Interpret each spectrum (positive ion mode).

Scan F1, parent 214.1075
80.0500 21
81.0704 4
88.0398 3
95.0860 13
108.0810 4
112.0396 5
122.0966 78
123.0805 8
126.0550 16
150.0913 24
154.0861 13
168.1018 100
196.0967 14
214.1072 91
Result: Losses: CH2O2 (formic acid (or H2O + CO)) to 168.1018. C10H15NO4, seen as [M+H]+. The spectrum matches kainic acid, O=C(O)CC1C(C(=C)C)CNC1C(=O)O (MSI level 2). Class: Carboxylic acids and derivatives. Elutes at 2.3 min.

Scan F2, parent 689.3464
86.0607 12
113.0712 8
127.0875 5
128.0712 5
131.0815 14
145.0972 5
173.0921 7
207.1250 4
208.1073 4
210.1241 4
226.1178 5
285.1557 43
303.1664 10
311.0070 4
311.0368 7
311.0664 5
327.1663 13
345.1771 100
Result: Assigned ions: 311.0664 C16H11N2O5+, 303.1664 C12H23N4O5+, 173.0921 C7H13N2O3+, 131.0815 C5H11N2O2+, 113.0712 C5H9N2O+, 86.0607 C4H8NO+. The ion is C28H49N8O12+. Class: Carboxylic acids and derivatives. (p = 1.00). Elutes at 2.9 min.

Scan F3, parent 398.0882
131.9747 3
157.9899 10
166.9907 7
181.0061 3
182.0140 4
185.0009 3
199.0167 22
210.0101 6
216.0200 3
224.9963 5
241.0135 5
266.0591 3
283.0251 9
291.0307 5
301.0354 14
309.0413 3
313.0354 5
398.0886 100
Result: No annotation. Elutes at 2.9 min.

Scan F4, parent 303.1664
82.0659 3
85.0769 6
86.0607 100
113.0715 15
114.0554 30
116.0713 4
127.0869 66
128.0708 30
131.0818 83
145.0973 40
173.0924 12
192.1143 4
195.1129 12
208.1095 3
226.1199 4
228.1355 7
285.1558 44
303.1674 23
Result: The ion is C12H23N4O5+. Class: Carboxylic acids and derivatives. (p = 1.00). Elutes at 2.9 min.

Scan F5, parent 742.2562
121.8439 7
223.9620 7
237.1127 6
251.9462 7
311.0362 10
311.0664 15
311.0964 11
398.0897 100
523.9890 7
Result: Not annotated. Elutes at 3.0 min.

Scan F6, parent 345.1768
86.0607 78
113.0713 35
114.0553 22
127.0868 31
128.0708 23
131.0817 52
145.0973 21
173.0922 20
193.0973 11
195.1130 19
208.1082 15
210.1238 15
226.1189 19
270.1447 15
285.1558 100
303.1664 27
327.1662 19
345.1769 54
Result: Level 3: C14H24N4O6 | [M+H]+ | Rhodotorulic acid or isomer | CC(=O)N(O)CCCC1NC(=O)C(CCCN(O)C(C)=O)NC1=O. Elutes at 3.0 min.

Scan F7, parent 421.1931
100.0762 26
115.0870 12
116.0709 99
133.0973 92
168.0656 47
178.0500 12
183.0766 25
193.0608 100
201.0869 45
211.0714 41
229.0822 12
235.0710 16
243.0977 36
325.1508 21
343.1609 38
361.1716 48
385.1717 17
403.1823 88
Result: Putatively Schizokinen (C16H28N4O9, [M+H]+): CC(=O)N(O)CCCNC(=O)CC(O)(CC(=O)NCCCN(O)C(C)=O)C(=O)O. Elutes at 3.4 min.

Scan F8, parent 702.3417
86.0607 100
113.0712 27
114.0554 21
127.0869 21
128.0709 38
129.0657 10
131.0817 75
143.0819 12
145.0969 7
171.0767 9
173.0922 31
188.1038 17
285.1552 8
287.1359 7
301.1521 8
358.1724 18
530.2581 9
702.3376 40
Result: Ion C28H48N9O12+, likely [M+H]+ of C28H47N9O12; structure open. (p = 0.94). Elutes at 4.1 min.
Ranked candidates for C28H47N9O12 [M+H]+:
  0.15 CC(=O)N(O)CCCC1NC(=O)CNC(=O)CNC(=O)C(C)NC(=O)C(CCCN(O)C(C)=O)NC(=O)C(CCCN(O)C(C)=O)NC1=O (in silico)
  0.05 CC(=O)N(O)CCCC1N=C(O)CN=C(O)C(C)N=C(O)CN=C(O)C(CCCN(O)C(C)=O)N=C(O)C(CCCN(O)C(C)=O)N=C1O
  0.80 other

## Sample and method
MS platform: Q Exactive
Treatment: no iron added
Run type: standard
Ph: 2
Material: siderophore standard mixture
Title: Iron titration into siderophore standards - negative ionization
